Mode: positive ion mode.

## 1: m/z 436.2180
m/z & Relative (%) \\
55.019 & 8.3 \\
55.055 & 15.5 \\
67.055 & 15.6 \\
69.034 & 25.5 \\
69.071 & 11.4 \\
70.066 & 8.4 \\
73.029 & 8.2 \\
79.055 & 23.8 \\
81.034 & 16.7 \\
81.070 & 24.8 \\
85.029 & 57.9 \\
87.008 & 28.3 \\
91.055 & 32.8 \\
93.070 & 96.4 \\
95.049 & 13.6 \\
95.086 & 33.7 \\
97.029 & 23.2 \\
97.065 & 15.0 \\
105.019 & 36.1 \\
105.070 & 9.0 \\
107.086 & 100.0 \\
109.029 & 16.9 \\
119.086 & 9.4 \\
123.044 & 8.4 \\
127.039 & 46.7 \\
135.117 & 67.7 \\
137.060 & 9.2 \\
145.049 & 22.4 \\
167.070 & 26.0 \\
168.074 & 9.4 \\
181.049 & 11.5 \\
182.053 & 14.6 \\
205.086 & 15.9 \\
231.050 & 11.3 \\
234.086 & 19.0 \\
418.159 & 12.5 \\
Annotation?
Fragments: 135.117 C10H15+, 107.086 C8H11+, 93.070 C7H9+, 85.029 C4H5O2+. The ion is C19H34NO10+. Confidence 1.00. Energy setting: 27.5.

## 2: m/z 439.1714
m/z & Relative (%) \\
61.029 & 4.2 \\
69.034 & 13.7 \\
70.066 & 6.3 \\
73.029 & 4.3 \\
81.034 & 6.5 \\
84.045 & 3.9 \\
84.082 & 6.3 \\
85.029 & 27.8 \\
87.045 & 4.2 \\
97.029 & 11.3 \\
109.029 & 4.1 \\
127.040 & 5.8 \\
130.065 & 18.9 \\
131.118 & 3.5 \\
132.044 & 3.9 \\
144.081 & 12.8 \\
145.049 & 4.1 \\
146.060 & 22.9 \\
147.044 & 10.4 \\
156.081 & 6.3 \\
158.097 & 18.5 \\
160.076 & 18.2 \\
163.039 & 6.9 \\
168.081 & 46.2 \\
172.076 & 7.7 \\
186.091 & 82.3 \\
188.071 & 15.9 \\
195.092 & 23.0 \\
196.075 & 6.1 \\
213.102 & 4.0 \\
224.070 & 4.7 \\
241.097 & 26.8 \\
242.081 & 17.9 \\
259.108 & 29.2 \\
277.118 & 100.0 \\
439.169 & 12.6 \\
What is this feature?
Fragment formulas: 277.118 C14H17N2O4+, 259.108 C14H15N2O3+, 241.097 C14H13N2O2+, 186.091 C12H12NO+, 168.081 C12H10N+, 85.029 C4H5O2+. C20H27N2O9+; most likely C20H26N2O9 as [M+H]+. No structure assigned. Confidence 0.93. Energy setting: 27.5.

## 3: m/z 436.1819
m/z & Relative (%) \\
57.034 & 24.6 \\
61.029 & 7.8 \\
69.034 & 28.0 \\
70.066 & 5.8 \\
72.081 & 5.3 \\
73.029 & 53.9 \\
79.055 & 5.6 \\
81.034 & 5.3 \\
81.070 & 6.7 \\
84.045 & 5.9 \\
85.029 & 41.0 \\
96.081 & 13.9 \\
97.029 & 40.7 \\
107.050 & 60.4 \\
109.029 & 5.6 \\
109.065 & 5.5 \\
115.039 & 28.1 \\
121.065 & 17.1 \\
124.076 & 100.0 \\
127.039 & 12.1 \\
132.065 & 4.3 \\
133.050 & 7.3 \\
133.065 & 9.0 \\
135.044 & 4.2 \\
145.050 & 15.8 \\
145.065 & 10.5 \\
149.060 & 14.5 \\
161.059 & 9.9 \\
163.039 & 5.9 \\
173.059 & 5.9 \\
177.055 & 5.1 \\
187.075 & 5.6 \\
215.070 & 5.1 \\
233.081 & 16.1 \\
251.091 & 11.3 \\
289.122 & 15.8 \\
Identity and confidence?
Fragment formulas: 115.039 C5H7O3+, 107.050 C7H7O+, 97.029 C5H5O2+, 85.029 C4H5O2+, 73.029 C3H5O2+, 69.034 C4H5O+. The ion is C18H30NO11+. Confidence 1.00. Energy setting: 27.5.

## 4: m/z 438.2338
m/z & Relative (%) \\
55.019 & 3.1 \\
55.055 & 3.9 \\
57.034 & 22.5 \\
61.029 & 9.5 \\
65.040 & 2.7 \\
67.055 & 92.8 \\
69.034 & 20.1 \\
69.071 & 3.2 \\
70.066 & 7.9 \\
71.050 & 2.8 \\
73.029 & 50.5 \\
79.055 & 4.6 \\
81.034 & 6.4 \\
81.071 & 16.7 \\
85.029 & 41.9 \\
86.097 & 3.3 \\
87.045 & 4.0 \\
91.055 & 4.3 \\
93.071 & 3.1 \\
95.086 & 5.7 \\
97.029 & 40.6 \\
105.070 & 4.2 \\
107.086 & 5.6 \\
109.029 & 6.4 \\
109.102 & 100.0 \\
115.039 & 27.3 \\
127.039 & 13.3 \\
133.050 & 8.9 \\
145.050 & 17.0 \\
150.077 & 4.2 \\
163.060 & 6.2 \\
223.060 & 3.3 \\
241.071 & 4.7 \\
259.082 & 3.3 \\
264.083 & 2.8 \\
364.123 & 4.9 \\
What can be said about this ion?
Fragment formulas: 115.039 C5H7O3+, 109.102 C8H13+, 97.029 C5H5O2+, 85.029 C4H5O2+, 73.029 C3H5O2+, 67.055 C5H7+. C19H36NO10+; most likely C19H32O10 as [M+NH4]+. No structure assigned. Likely class: Fatty Acyls. Confidence 0.97. Energy setting: 27.5.
Ranked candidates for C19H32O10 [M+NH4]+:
  C=CC(CCC=CC)OC1OC(COC2OCC(O)C(O)C2O)C(O)C(O)C1O (in silico): 0.13
  none of these: 0.87

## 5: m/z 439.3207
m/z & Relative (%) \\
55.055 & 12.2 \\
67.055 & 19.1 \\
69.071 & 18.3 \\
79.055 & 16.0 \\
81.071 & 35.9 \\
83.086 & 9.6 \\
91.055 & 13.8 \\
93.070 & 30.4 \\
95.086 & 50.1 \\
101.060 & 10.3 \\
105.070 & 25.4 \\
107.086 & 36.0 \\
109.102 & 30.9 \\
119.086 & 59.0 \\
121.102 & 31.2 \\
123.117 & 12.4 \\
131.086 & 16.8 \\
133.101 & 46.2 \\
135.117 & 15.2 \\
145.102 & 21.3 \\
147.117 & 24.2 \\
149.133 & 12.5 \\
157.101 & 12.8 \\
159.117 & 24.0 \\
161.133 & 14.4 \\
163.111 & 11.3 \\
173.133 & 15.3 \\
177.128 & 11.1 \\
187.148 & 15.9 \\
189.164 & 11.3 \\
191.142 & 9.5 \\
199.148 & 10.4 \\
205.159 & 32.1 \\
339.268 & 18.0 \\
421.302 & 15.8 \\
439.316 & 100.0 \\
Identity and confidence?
Assigned ions: 133.101 C10H13+, 121.102 C9H13+, 119.086 C9H11+, 107.086 C8H11+, 95.086 C7H11+, 81.071 C6H9+. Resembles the [M+H-H2O]+ spectrum of enoxolone (CC1(C(=O)O)CCC2(C)CCC3(C)C(=CC(=O)C4C5(C)CCC(O)C(C)(C)C5CCC43C)C2C1, m/z 453.3363); the precursor differs by -CH2. 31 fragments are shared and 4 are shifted. That gives C29H43O3+. Treat the relationship as a lead only. Energy setting: 27.5.

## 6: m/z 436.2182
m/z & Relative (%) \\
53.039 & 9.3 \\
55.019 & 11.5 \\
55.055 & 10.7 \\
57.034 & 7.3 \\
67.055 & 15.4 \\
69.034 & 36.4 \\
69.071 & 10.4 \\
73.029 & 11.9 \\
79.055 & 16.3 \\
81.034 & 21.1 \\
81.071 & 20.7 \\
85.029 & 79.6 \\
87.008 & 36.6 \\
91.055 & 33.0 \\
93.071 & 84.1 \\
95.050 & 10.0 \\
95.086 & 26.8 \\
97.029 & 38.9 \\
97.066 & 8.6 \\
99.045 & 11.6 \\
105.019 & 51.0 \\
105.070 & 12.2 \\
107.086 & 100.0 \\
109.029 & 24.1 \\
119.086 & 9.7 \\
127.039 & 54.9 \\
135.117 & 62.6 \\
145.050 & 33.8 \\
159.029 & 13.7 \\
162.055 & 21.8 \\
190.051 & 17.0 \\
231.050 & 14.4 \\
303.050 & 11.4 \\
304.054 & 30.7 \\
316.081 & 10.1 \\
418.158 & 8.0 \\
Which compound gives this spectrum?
Fragment formulas: 107.086 C8H11+, 93.071 C7H9+. The ion is C19H34NO10+. Confidence 1.00. Energy setting: 27.5.

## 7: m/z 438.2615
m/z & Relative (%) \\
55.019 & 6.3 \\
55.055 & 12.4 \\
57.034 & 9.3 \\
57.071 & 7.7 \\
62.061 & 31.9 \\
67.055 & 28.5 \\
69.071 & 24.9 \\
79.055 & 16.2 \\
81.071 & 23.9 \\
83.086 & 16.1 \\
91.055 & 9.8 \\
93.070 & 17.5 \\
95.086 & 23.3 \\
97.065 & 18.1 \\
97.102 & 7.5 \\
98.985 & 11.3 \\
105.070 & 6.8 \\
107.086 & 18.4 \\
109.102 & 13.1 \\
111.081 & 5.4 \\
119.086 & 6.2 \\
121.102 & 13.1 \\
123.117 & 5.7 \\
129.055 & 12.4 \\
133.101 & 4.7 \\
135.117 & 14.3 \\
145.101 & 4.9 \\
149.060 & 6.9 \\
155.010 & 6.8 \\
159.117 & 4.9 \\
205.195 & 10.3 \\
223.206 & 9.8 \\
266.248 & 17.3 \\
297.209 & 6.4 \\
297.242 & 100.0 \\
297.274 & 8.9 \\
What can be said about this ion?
Peaks explained: 297.242 C18H33O3+, 62.061 C2H8NO+. LPE 15:1, C20H40NO7P, [M+H]+; lysophosphatidylethanolamine by its class-specific fragments. Energy setting: 27.5.

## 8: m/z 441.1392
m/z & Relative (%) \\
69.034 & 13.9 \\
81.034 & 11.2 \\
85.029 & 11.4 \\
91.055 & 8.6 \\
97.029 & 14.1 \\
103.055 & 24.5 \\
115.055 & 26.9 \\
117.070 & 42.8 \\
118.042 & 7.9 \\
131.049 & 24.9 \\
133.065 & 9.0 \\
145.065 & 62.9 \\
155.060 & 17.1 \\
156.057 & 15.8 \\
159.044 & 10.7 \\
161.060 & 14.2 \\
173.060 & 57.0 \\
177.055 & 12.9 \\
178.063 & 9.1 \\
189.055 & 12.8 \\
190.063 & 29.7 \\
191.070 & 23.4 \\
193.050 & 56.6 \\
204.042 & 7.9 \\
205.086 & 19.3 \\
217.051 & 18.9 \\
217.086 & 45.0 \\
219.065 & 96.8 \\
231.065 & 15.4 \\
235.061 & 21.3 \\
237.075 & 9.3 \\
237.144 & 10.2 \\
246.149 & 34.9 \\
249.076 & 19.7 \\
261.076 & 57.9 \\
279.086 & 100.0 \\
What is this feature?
Peaks explained: 279.086 C14H15O6+, 219.065 C12H11O4+. The ion is C20H25O11+. Confidence 1.00. Energy setting: 27.5.

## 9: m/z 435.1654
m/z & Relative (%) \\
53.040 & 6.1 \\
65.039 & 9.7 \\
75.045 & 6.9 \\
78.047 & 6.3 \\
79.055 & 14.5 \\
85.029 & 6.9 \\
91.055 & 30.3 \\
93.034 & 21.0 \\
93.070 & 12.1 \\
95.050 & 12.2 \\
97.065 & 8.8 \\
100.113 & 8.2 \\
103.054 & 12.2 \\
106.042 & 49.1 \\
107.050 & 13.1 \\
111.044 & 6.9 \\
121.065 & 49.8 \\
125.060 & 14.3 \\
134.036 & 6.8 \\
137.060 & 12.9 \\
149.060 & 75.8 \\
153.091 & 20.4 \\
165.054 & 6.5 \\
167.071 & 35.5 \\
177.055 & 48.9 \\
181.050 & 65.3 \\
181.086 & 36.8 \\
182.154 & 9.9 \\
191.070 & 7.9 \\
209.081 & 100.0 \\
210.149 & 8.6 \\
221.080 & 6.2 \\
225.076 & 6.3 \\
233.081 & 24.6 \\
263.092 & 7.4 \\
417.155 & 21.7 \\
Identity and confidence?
Fragment formulas: 209.081 C11H13O4+, 149.060 C9H9O2+. C22H27O9+; most likely C22H26O9 as [M+H]+. No structure assigned. Confidence 0.78. Energy setting: 27.5.

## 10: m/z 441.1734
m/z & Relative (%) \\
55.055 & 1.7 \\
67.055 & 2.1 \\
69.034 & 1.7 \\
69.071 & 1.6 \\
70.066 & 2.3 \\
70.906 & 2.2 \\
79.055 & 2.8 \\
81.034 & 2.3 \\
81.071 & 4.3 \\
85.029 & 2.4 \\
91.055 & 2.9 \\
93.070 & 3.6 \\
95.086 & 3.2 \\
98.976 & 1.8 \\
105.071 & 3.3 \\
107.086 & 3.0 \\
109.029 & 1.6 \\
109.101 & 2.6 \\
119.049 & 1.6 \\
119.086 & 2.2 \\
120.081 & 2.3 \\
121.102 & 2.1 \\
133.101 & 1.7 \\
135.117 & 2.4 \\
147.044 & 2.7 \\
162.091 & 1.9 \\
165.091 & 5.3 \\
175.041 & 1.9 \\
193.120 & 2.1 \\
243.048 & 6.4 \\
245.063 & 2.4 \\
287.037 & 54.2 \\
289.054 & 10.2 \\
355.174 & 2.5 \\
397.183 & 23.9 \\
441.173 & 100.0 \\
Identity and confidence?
Fragments: 397.183 C18H30NaO8+, 289.054 C9H14NaO9+, 287.037 C9H12NaO9+, 243.048 C8H12NaO7+. C19H30NaO10+; most likely C19H30O10 as [M+Na]+. No structure assigned. Confidence 0.94. Energy setting: 27.5.

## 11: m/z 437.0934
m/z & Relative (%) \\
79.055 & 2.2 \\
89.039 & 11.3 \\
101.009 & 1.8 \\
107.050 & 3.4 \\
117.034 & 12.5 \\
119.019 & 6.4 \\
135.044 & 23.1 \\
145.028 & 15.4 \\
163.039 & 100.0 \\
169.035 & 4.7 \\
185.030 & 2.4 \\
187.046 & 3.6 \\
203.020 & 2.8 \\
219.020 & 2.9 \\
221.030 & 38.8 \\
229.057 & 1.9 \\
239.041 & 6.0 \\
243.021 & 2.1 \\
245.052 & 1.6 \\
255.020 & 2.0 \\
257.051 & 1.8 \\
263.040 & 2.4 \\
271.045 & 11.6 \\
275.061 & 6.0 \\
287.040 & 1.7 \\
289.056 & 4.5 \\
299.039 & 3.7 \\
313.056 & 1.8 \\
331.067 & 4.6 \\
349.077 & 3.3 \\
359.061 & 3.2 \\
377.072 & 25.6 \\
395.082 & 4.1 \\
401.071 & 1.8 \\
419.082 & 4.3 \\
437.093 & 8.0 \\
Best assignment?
Fragments: 419.082 C16H10F3N8O3+, 377.072 C14H8F3N8O2+, 331.067 C13H6F3N8+, 163.039 C9H7O3+, 135.044 C8H7O2+, 117.034 C8H5O+. Formula only (level 4): C16H11F3N8O4, [M+H]+. Energy setting: 27.5.

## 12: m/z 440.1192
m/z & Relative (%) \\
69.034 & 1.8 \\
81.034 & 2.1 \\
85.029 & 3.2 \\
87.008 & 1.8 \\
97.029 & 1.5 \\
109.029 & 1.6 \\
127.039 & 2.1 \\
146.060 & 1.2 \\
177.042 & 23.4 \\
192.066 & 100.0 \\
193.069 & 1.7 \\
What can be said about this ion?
Tentative composition C19H22NO11+. Likely class: Organooxygen compounds. Confidence 0.84. Energy setting: 27.5.

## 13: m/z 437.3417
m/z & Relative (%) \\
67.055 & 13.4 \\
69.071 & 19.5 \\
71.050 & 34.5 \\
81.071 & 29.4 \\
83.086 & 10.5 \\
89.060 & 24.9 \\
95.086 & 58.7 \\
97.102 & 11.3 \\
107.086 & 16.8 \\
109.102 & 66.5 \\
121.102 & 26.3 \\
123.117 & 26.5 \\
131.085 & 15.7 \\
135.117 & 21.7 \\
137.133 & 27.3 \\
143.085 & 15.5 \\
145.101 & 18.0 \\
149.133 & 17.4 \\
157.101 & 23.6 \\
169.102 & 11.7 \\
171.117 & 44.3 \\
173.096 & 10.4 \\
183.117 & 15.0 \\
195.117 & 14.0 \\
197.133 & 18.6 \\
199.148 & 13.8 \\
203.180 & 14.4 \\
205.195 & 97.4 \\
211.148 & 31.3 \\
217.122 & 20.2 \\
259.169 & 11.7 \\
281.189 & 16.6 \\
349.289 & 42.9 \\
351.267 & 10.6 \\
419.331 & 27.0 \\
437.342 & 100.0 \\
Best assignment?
Fragments: 205.195 C15H25+, 171.117 C13H15+, 109.102 C8H13+, 95.086 C7H11+. The ion is C30H45O2+. Confidence 0.99. Energy setting: 27.5.

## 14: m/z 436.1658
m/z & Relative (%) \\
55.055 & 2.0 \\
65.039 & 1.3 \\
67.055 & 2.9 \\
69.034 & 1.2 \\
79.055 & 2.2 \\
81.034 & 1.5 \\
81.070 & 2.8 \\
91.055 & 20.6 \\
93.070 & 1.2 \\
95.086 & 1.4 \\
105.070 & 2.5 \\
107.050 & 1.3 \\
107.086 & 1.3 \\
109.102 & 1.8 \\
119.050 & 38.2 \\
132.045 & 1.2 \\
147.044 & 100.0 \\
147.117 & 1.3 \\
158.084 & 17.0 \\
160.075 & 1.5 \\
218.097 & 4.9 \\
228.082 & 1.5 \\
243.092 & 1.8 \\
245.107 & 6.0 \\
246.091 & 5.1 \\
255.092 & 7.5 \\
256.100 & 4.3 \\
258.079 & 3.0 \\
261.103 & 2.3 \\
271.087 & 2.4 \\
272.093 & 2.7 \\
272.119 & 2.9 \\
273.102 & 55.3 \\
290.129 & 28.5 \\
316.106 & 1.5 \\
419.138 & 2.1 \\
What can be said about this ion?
Peaks explained: 290.129 C18H16N3O+, 273.102 C18H13N2O+, 255.092 C18H11N2+, 147.044 C9H7O2+, 119.050 C8H7O+, 91.055 C7H7+. C27H22N3O3+; most likely C27H21N3O3 as [M+H]+. No structure assigned. Confidence 0.96. Energy setting: 27.5.
Ranked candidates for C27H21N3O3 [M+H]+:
  O=C(C=Cc1ccc(O)cc1)NCc1cc2c([nH]c3ccccc32)c(-c2ccc(O)cc2)n1 (in silico): 0.13
  none of these: 0.87

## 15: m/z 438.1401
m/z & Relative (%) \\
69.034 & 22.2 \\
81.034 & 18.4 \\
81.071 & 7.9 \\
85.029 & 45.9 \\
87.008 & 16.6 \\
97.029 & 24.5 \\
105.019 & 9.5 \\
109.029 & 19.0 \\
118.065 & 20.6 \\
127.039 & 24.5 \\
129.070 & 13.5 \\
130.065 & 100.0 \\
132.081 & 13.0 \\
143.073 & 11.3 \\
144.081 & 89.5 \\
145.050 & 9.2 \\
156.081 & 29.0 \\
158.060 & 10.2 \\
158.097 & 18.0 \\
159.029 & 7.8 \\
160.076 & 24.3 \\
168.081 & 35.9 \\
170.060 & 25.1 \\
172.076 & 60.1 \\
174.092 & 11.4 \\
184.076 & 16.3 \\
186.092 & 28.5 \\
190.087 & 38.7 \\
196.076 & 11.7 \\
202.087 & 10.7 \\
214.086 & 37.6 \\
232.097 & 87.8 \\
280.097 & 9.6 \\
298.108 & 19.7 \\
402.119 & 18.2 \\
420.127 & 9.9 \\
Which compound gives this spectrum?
Fragments: 232.097 C13H14NO3+, 190.087 C11H12NO2+, 172.076 C11H10NO+, 144.081 C10H10N+, 130.065 C9H8N+, 85.029 C4H5O2+. Tentative composition C20H24NO10+. Confidence 0.83. Energy setting: 27.5.

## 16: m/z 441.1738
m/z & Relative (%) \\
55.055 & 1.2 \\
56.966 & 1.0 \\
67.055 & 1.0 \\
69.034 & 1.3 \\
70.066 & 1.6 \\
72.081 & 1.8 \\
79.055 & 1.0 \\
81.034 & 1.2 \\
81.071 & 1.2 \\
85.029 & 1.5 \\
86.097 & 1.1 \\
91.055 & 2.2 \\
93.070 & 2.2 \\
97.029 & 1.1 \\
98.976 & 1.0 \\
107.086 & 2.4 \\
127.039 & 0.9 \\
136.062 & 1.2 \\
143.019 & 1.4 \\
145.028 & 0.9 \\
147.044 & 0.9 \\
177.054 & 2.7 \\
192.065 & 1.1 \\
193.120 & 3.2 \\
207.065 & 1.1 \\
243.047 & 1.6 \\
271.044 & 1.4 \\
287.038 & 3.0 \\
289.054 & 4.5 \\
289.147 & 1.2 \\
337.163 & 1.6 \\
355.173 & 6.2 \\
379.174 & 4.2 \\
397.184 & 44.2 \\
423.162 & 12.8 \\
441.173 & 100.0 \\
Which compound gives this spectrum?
Main product ions: 397.184 C18H30NaO8+, 379.174 C18H28NaO7+, 355.173 C16H28NaO7+, 289.054 C9H14NaO9+. C19H30NaO10+; most likely C19H30O10 as [M+Na]+. No structure assigned. Confidence 0.95. Energy setting: 27.5.
Ranked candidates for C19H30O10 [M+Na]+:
  CC(C)C1=CC(OC2OC(COC(=O)CC(=O)O)C(O)C(O)C2O)C(C)(O)CC1: 0.12
  C=CC(C)(O)CCC=C(C)COC1OC(COC(=O)CC(=O)O)C(O)C(O)C1O (in silico): 0.08
  none of these: 0.80

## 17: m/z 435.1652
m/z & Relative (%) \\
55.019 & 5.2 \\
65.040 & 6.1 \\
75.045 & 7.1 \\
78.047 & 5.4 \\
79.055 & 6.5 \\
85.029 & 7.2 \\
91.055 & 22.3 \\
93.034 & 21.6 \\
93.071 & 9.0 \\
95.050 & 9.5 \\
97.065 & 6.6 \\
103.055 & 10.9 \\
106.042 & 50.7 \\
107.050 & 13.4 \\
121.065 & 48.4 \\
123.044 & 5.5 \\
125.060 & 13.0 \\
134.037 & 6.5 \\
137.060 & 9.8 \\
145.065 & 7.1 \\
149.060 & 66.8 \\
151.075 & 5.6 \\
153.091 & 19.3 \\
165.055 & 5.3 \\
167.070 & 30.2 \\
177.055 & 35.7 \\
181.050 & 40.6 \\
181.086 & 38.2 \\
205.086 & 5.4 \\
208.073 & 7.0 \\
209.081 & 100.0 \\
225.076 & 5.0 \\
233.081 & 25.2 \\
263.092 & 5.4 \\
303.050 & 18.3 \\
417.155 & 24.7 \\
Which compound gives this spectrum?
Fragment formulas: 209.081 C11H13O4+, 181.050 C9H9O4+, 149.060 C9H9O2+, 121.065 C8H9O+. C22H27O9+; most likely C22H26O9 as [M+H]+. No structure assigned. Confidence 0.78. Energy setting: 27.5.

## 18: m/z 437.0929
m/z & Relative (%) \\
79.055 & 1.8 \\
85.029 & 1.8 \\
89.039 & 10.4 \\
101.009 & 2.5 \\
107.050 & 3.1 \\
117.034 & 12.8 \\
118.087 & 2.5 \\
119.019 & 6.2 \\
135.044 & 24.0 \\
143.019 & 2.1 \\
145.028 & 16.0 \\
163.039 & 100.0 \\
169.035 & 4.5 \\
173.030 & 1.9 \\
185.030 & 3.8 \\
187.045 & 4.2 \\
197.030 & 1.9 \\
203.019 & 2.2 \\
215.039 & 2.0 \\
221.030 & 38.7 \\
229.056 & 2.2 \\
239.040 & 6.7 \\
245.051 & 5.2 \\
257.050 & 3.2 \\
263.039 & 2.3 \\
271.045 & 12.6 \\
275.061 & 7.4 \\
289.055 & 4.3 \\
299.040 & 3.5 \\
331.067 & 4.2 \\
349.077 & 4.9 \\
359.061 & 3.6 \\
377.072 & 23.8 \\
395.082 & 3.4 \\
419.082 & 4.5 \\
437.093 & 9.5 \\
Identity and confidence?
Main product ions: 221.030 C7H9O8+, 163.039 C9H7O3+. C16H21O14+ fits the precursor and fragments; [M+H]+ of C16H20O14. Structure not assigned. Energy setting: 27.5.

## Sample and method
Species named by the depositors: Phyllostachys edulis
Mass spectrometer: Q Exactive
Project: Reference metabolome of Phyllostachys edulis, several tissues, redundant spectra removed
